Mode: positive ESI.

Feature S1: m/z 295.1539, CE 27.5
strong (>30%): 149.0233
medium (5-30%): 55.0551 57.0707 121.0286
Ion C16H23O5+, likely [M+H]+ of C16H22O5; structure open. Class: Benzene and substituted derivatives.
Assigned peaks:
- 55.0551: C4H7+
- 57.0707: C4H9+
- 121.0286: C7H5O2+
- 149.0233: C8H5O3+

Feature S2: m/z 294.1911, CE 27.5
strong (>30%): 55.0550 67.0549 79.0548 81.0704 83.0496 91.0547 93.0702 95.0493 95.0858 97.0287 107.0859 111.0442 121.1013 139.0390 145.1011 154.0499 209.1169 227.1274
The ion is C13H28NO6+.
Assigned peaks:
- 55.0550: C4H7+
- 67.0549: C5H7+
- 79.0548: C6H7+
- 81.0704: C6H9+
- 83.0496: C5H7O+
- 91.0547: C7H7+
- 93.0702: C7H9+
- 95.0493: C6H7O+
- 95.0858: C7H11+
- 97.0287: C5H5O2+
- 107.0859: C8H11+
- 111.0442: C6H7O2+
- 121.1013: C9H13+
- 139.0390: C7H7O3+
- 145.1011: C11H13+
- 154.0499: C7H8NO3+
- 209.1169: C12H17O3+
- 227.1274: C12H19O4+

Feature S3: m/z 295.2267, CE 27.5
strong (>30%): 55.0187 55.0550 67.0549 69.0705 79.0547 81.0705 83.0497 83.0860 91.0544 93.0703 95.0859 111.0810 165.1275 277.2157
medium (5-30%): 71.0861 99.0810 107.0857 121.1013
The ion is C18H31O3+.
Assigned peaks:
- 55.0187: C3H3O+
- 55.0550: C4H7+
- 67.0549: C5H7+
- 69.0705: C5H9+
- 71.0861: C5H11+
- 79.0547: C6H7+
- 81.0705: C6H9+
- 83.0497: C5H7O+
- 83.0860: C6H11+
- 91.0544: C7H7+
- 93.0703: C7H9+
- 95.0859: C7H11+
- 99.0810: C6H11O+
- 107.0857: C8H11+
- 111.0810: C7H11O+
- 121.1013: C9H13+
- 165.1275: C11H17O+
- 277.2157: C18H29O2+

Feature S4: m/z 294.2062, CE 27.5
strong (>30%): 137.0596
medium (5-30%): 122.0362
The ion is C17H28NO3+.
Assigned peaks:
- 137.0596: C8H9O2+

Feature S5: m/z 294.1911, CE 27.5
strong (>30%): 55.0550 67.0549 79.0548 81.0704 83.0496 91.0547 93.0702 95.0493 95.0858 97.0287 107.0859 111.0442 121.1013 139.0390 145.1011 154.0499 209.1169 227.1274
The ion is C13H28NO6+.
Assigned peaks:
- 55.0550: C4H7+
- 67.0549: C5H7+
- 79.0548: C6H7+
- 81.0704: C6H9+
- 83.0496: C5H7O+
- 91.0547: C7H7+
- 93.0702: C7H9+
- 95.0493: C6H7O+
- 95.0858: C7H11+
- 97.0287: C5H5O2+
- 107.0859: C8H11+
- 111.0442: C6H7O2+
- 121.1013: C9H13+
- 139.0390: C7H7O3+
- 145.1011: C11H13+
- 154.0499: C7H8NO3+
- 209.1169: C12H17O3+
- 227.1274: C12H19O4+

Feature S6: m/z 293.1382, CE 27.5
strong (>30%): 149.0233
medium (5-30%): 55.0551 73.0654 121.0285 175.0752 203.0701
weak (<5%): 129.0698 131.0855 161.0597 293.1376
The ion is C16H21O5+.
Assigned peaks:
- 55.0551: C4H7+
- 73.0654: C4H9O+
- 121.0285: C7H5O2+
- 149.0233: C8H5O3+
- 161.0597: C10H9O2+
- 175.0752: C11H11O2+
- 203.0701: C12H11O3+
- 293.1376: C16H21O5+ (precursor)

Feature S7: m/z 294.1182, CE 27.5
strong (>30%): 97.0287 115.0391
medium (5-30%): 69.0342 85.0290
Ion C11H20NO8+, likely [M+NH4]+ of C11H16O8; structure open.
Possible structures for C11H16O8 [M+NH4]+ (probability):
- Ranunculin, O=C1C=CC(COC2OC(CO)C(O)C(O)C2O)O1 (0.32)
- O=C1OCC=C1COC1OC(CO)C(O)C(O)C1O (0.04)
- Siphonoside, O=C1C=C(COC2OC(CO)C(O)C(O)C2O)CO1 (0.04)
- CC1=CC(OC2OC(CO)C(O)C(O)C2O)OC1=O (in silico) (0.03)
- other (0.57)
Assigned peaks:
- 69.0342: C4H5O+
- 85.0290: C4H5O2+
- 97.0287: C5H5O2+
- 115.0391: C5H7O3+

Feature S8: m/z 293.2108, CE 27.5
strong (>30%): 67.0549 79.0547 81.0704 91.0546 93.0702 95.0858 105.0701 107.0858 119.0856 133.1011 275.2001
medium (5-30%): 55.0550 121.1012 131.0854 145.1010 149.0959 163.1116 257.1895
Ion C18H29O3+, likely [M+H]+ of C18H28O3; structure open. Class: Fatty Acyls.
Assigned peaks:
- 55.0550: C4H7+
- 67.0549: C5H7+
- 79.0547: C6H7+
- 81.0704: C6H9+
- 91.0546: C7H7+
- 93.0702: C7H9+
- 95.0858: C7H11+
- 105.0701: C8H9+
- 107.0858: C8H11+
- 119.0856: C9H11+
- 121.1012: C9H13+
- 131.0854: C10H11+
- 133.1011: C10H13+
- 145.1010: C11H13+
- 149.0959: C10H13O+
- 163.1116: C11H15O+
- 257.1895: C18H25O+
- 275.2001: C18H27O2+

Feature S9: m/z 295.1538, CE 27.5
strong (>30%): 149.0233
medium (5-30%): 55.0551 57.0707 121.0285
Ion C16H23O5+, likely [M+H]+ of C16H22O5; structure open.
Assigned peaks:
- 55.0551: C4H7+
- 57.0707: C4H9+
- 121.0285: C7H5O2+
- 149.0233: C8H5O3+

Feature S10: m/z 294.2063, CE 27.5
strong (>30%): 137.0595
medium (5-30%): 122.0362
The ion is C17H28NO3+.
Assigned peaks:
- 137.0595: C8H9O2+

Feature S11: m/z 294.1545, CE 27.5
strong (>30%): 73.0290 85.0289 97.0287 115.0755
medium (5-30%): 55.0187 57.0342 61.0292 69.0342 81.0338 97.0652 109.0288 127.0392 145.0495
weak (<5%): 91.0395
Ion C12H24NO7+, likely [M+NH4]+ of C12H20O7; structure open.
Assigned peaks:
- 55.0187: C3H3O+
- 57.0342: C3H5O+
- 61.0292: C2H5O2+
- 69.0342: C4H5O+
- 73.0290: C3H5O2+
- 81.0338: C5H5O+
- 85.0289: C4H5O2+
- 91.0395: C3H7O3+
- 97.0287: C5H5O2+
- 97.0652: C6H9O+
- 109.0288: C6H5O2+
- 115.0755: C6H11O2+
- 127.0392: C6H7O3+
- 145.0495: C6H9O4+

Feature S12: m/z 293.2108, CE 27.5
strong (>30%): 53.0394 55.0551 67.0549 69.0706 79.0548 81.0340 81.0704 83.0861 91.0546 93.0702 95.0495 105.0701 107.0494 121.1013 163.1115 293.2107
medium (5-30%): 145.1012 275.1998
The ion is C18H29O3+.
Assigned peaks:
- 53.0394: C4H5+
- 55.0551: C4H7+
- 67.0549: C5H7+
- 69.0706: C5H9+
- 79.0548: C6H7+
- 81.0340: C5H5O+
- 81.0704: C6H9+
- 83.0861: C6H11+
- 91.0546: C7H7+
- 93.0702: C7H9+
- 95.0495: C6H7O+
- 105.0701: C8H9+
- 107.0494: C7H7O+
- 121.1013: C9H13+
- 145.1012: C11H13+
- 163.1115: C11H15O+
- 275.1998: C18H27O2+
- 293.2107: C18H29O3+ (precursor)

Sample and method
Species named by the depositors: Alsophila spinulosa
Mass spectrometer: Q Exactive
Project: Reference metabolome of Alsophila spinulosa, several tissues, redundant spectra removed
